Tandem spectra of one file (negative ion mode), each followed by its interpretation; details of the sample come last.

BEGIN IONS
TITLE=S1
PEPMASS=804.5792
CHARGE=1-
281.249 100 C18H33O2-
255.233 33 C16H31O2-
282.254 13
61.987 11
679.388 10
759.615 10
301.216 10 C20H29O2-
549.078 9
259.771 8
95.124 7
END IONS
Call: Composition C43H83NO10P-; not identified further. Likely class: Glycerophospholipids. (p = 0.98). Eluted at 648 s. Energy setting: 24.

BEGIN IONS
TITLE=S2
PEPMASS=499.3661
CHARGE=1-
125.096 100 C8H13O-
255.233 92 C16H31O2-
92.073 56
243.123 48 C12H19O5-
261.136 46 C12H21O6-
187.096 31 C9H15O4-
141.879 27
360.953 26
93.931 22
END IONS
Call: Composition C28H51O7-; not identified further. Likely class: Glycerolipids. (p = 1.00). Eluted at 547 s. Energy setting: 24.

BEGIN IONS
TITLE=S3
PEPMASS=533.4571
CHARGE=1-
255.234 100 C16H31O2-
533.455 43 precursor
92.076 25
61.987 15
256.237 14
283.147 13
56.009 10
END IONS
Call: Composition C32H62NaO4-; not identified further. This ion alone may not settle the call. (p = 0.96). Eluted at 546 s. Energy setting: 24.

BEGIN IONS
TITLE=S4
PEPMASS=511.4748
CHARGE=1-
255.234 100 C16H31O2-
256.237 13
447.342 8
215.844 6
53.943 5
END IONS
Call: Composition C32H63O4-; not identified further. (p = 0.92). Eluted at 548 s. Energy setting: 24.

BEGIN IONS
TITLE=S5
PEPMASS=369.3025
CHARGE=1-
83.049 100 C5H7O-
311.171 26
61.987 19
71.009 17
328.791 16
136.122 16
END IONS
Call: Composition C22H41O4-; not identified further. Likely class: Fatty Acyls. (p = 0.97). Eluted at 585 s. Energy setting: 24.

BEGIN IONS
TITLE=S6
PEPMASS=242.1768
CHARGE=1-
242.176 100 precursor
61.987 29
225.150 28 C13H21O3- (loss of NH3)
59.012 7 C2H3O2-
226.153 6
181.159 6 C12H21O- (loss of CH3NO2)
158.975 5
145.952 5
197.155 5 C12H21O2- (loss of CH3NO)
END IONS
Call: Composition C13H24NO3-; not identified further. (p = 0.98). Eluted at 574 s. Energy setting: 24.

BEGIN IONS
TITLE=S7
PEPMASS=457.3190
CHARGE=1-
83.049 100 C5H7O-
255.232 23 C16H31O2-
145.050 18 C6H9O4-
219.087 12 C9H15O6-
92.979 11
180.795 10
61.987 10
77.977 9
54.910 9
END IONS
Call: Composition C25H45O7-; not identified further. Likely class: Glycerolipids. (p = 1.00). Eluted at 489 s. Energy setting: 24.

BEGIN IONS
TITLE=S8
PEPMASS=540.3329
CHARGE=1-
255.234 100 C16H31O2-
480.310 47 C23H47NO7P- (loss of C2H4O2)
510.150 17
491.071 17
483.323 17
461.732 16
79.075 16
526.928 16
223.115 15 C16H15O-
72.908 15
END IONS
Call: LPC 16:0, C24H50NO7P, [M+HCOO]-; lysophosphatidylcholine by its class-specific fragments. Eluted at 457 s. Energy setting: 24.

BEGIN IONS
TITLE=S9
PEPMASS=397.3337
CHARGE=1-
83.049 100 C5H7O-
311.170 20
397.332 14 precursor
61.987 7
339.200 6
312.172 5
127.039 5 C6H7O3-
81.033 5
92.076 4
84.052 3
297.155 3
END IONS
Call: Ion C24H45O4-, likely [M-H]- of C24H46O4; structure open. Likely class: Fatty Acyls. (p = 0.97). Eluted at 653 s. Energy setting: 24.
Chance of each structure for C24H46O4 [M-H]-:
6-octadecoxy-6-oxohexanoic acid, CCCCCCCCCCCCCCCCCCOC(=O)CCCCC(=O)O 10%
6-(16-methylheptadecoxy)-6-oxohexanoic acid, CC(C)CCCCCCCCCCCCCCCOC(=O)CCCCC(=O)O 6%
6-(2-hexyldodecoxy)-6-oxohexanoic acid, CCCCCCCCCCC(CCCCCC)COC(=O)CCCCC(=O)O 3%
CC(CCC(COC(=O)CCCCC(=O)O)C(C)CC(C)(C)C)CC(C)(C)C 3%
other 78%

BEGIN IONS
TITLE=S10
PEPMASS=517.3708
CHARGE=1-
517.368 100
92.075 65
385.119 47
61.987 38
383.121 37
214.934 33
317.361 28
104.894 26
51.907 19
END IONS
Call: Unassigned. Eluted at 644 s. Energy setting: 24.

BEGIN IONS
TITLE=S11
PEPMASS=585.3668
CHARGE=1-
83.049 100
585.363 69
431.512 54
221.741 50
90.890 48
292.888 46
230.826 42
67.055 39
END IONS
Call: No confident match or formula. Eluted at 454 s. Energy setting: 24.

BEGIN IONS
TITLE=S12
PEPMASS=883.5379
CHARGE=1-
883.527 100 precursor
281.250 82 C18H33O2-
61.987 68
92.075 66
303.232 52 C20H31O2-
241.013 46
449.691 44
704.929 43
717.450 42
414.998 40
766.486 40
152.995 39 C3H6O5P-
389.180 38
291.907 33
END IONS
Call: Level 3: PI 18:1_20:4 | C47H81O13P | [M-H]-. Eluted at 643 s. Energy setting: 24.

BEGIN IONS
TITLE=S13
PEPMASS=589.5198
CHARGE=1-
283.265 100 C18H35O2-
589.518 36 precursor
284.269 16
61.987 11
92.075 7
255.235 3
243.840 3
END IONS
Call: Composition C36H70NaO4-; not identified further. This ion alone may not settle the call. (p = 0.96). Eluted at 620 s. Energy setting: 24.

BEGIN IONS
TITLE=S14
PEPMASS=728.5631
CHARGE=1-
281.249 100 C18H33O2-
282.253 14
728.562 9 precursor
464.317 7 C23H47NO6P-
446.305 4 C23H45NO5P-
309.282 3
END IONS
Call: PE O-36:2, C41H80NO7P, [M-H]- (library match). (ether phosphatidylethanolamine). Eluted at 659 s. Energy setting: 24.

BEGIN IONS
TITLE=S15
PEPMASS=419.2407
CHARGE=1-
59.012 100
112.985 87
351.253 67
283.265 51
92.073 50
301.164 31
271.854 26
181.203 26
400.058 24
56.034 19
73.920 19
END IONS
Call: No confident match or formula. Eluted at 622 s. Energy setting: 24.

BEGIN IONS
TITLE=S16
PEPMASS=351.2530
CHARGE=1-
283.265 100 C18H35O2- (loss of CHNaO2)
351.253 35 precursor
284.268 20
92.074 6
61.987 4
324.291 3
128.031 3
53.948 3
END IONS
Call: Composition C19H36NaO4-; not identified further. This ion alone may not settle the call. (p = 0.90). Eluted at 619 s. Energy setting: 24.

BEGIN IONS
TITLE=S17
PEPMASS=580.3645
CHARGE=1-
281.249 100 C18H33O2-
506.323 31 C25H49NO7P- (loss of C3H6O2)
61.987 19
282.253 17
194.239 16
319.267 16 C21H35O2-
157.200 16
62.030 14
END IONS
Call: Composition C28H55NO9P-; not identified further. Likely class: Glycerophospholipids. (p = 0.93). Eluted at 473 s. Energy setting: 24.

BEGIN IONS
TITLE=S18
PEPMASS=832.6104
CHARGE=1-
281.250 100 C18H33O2-
283.265 26 C18H35O2-
772.580 25
256.969 20 C5H6O10P-
652.556 19
140.161 18
684.312 18
805.297 18
641.380 17
272.178 16
END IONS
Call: Level 3: PC 18:0_18:1 | C44H86NO8P | [M+HCOO]-. Eluted at 555 s. Energy setting: 24.

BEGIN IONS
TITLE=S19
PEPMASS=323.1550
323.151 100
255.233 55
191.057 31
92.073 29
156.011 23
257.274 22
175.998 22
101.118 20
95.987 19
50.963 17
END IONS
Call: No confident match or formula. Eluted at 634 s. Energy setting: 24.

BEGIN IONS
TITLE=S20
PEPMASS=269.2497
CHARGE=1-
269.250 100 precursor
59.012 54 C2H3O2-
92.073 10
267.234 10
80.001 6
END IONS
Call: Ion C17H33O2-, likely [M-H]- of C17H34O2; structure open. (p = 0.97). Eluted at 450 s. Energy setting: 24.

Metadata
Species: Homo sapiens
MS platform: Thermo Q Exactive Orbitrap
Preparation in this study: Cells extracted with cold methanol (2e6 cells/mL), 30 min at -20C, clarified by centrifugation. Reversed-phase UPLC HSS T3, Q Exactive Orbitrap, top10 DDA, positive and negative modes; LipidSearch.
Run details: material: cultured cells; strain: mobilized peripheral blood CD34+ cells; chromatography: Reversed phase; ACQUITY UPLC HSS T3 (150 x 2.1mm,1.8um); group: mPB-CD34+
Title: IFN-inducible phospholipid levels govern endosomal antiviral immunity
